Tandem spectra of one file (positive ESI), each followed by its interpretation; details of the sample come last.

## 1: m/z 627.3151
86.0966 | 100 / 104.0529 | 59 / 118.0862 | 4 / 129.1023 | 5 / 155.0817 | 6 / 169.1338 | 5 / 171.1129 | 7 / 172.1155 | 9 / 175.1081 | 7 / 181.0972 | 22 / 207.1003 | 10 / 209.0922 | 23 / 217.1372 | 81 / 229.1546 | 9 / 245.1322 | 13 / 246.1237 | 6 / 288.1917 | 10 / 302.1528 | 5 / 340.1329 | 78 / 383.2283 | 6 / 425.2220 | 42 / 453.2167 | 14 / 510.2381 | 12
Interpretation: C28H47N6O8S+; most likely C28H46N6O8S as [M+H]+. No structure assigned. (p = 0.91). tR 168 s.

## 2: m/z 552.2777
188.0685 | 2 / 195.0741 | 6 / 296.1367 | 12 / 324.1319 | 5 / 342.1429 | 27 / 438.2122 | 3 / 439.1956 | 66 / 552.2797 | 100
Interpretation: Main product ions: 439.1956 C21H28N4NaO5+, 438.2122 C21H29N5NaO4+, 342.1429 C16H21N3NaO4+, 324.1319 C16H19N3NaO3+, 296.1367 C15H19N3NaO2+, 195.0741 C7H12N2NaO3+. C27H39N5NaO6+; most likely C27H39N5O6 as [M+Na]+. No structure assigned. (p = 0.94). tR 168 s.
Structure candidates for C27H39N5O6 [M+Na]+, most likely first: CCC(C)C(NC(=O)C1CCCN1C(=O)C(Cc1ccccc1)NC(=O)CNC(=O)C1CCCN1)C(=O)O (in silico), p=7%; CCC(C)C(NC(=O)C1CCCN1C(=O)C(Cc1ccccc1)NC(=O)C1CCCN1C(=O)CN)C(=O)O, p=4%; CC(C)CC(NC(=O)C1CCCN1C(=O)C(Cc1ccccc1)NC(=O)CNC(=O)C1CCCN1)C(=O)O (in silico), p=3%; other, p=86%

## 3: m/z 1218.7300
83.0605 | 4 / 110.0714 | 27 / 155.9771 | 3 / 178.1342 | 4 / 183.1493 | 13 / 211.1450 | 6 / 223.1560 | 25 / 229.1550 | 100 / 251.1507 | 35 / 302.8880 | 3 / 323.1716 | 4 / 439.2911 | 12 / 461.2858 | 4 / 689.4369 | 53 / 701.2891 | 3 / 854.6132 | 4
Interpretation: No confident match or formula. tR 170 s.

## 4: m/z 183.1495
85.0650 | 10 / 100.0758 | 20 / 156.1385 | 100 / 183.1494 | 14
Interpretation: C10H19N2O+; most likely C10H18N2O as [M+H]+. No structure assigned. (p = 0.99). tR 172 s.

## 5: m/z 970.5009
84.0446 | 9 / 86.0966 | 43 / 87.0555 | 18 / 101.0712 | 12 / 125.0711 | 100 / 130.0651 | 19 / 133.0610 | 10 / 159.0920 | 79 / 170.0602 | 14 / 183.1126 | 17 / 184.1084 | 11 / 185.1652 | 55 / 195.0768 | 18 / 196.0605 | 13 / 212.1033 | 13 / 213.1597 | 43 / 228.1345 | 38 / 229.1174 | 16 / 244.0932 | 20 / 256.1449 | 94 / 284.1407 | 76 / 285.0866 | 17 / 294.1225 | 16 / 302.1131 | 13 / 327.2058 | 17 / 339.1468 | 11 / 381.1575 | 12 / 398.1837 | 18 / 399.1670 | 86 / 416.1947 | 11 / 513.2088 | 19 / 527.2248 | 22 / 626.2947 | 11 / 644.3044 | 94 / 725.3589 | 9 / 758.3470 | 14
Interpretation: Main product ions: 256.1449 C15H18N3O+, 185.1652 C10H21N2O+, 159.0920 C10H11N2+, 125.0711 C6H9N2O+. C45H68N11O13+; most likely C45H67N11O13 as [M+H]+. No structure assigned. Likely class: Polypeptides. (p = 0.92). tR 173 s.

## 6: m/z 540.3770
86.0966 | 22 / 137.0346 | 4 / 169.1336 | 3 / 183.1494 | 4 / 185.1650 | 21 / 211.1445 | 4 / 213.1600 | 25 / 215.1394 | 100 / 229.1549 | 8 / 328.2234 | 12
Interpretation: Fragments: 328.2234 C16H30N3O4+, 229.1549 C11H21N2O3+, 215.1394 C10H19N2O3+, 213.1600 C11H21N2O2+, 185.1650 C10H21N2O+, 86.0966 C5H12N+. C27H50N5O6+; most likely C27H49N5O6 as [M+H]+. No structure assigned. Likely class: Polypeptides. (p = 0.96). tR 175 s.

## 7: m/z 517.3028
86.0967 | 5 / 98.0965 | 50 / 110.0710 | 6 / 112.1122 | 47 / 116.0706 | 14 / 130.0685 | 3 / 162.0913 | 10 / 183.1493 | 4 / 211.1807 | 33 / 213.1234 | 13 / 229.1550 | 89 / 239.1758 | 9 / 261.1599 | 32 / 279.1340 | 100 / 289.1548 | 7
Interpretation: Ion formula C27H41N4O6+; adduct and structure open. This ion alone may not settle the call. (p = 0.93). tR 177 s.

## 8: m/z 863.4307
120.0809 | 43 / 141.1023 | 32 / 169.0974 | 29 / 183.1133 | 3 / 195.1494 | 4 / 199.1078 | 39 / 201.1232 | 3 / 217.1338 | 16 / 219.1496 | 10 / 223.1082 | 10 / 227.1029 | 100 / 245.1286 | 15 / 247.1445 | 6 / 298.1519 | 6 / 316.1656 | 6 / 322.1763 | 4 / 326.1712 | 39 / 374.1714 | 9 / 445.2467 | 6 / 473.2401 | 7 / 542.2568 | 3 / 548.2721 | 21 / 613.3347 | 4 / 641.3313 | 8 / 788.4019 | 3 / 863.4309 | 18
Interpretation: C43H59N8O11+; most likely C43H58N8O11 as [M+H]+. No structure assigned. (p = 0.90). tR 183 s.

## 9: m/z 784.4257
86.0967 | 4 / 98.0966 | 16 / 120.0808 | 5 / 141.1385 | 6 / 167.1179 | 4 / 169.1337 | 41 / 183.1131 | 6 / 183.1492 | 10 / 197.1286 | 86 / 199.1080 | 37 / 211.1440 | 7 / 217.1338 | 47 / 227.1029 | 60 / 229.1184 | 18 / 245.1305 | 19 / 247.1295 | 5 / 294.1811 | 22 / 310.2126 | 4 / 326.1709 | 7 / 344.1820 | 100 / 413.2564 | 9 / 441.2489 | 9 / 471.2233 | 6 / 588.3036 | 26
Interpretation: C39H58N7O10+; most likely C39H57N7O10 as [M+H]+. No structure assigned. Likely class: Carboxylic acids and derivatives. (p = 0.95). tR 183 s.
Structure candidates for C39H57N7O10 [M+H]+, most likely first: CC(C)C(NC(=O)C(CCC(=O)O)NC(=O)C1CCCN1C(=O)C(Cc1ccccc1)NC(=O)C1CCCN1C(=O)C(NC(=O)C1CCCN1)C(C)C)C(=O)O (in silico), p=7%; CC(C)C(N)C(=O)N1CCCC1C(=O)N1CCCC1C(=O)NC(Cc1ccccc1)C(=O)N1CCCC1C(=O)NC(CCC(=O)O)C(=O)NC(C(=O)O)C(C)C (in silico), p=4%; other, p=89%

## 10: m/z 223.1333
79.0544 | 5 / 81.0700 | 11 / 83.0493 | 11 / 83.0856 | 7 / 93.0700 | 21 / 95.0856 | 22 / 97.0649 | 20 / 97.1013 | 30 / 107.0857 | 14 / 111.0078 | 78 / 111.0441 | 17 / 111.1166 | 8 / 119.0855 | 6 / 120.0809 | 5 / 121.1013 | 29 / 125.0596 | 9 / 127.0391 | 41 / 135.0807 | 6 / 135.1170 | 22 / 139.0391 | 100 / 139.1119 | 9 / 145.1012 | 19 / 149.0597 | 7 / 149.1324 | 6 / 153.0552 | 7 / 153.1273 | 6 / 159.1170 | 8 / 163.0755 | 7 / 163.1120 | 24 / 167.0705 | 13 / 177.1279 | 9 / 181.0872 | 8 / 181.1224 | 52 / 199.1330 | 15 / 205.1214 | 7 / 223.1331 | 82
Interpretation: Ion formula C13H19O3+; adduct and structure open. (p = 0.92). tR 183 s.

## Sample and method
Organism: Bacillus cereus
Acquired on: Q Exactive
Preparation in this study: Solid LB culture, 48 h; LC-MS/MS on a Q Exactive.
Genotype: cesD mutant
Strain: AH187
Time: 48 h
Medium: LB agar
Dataset: Baccereus
Tags: Bacillus cereus mutants
Repository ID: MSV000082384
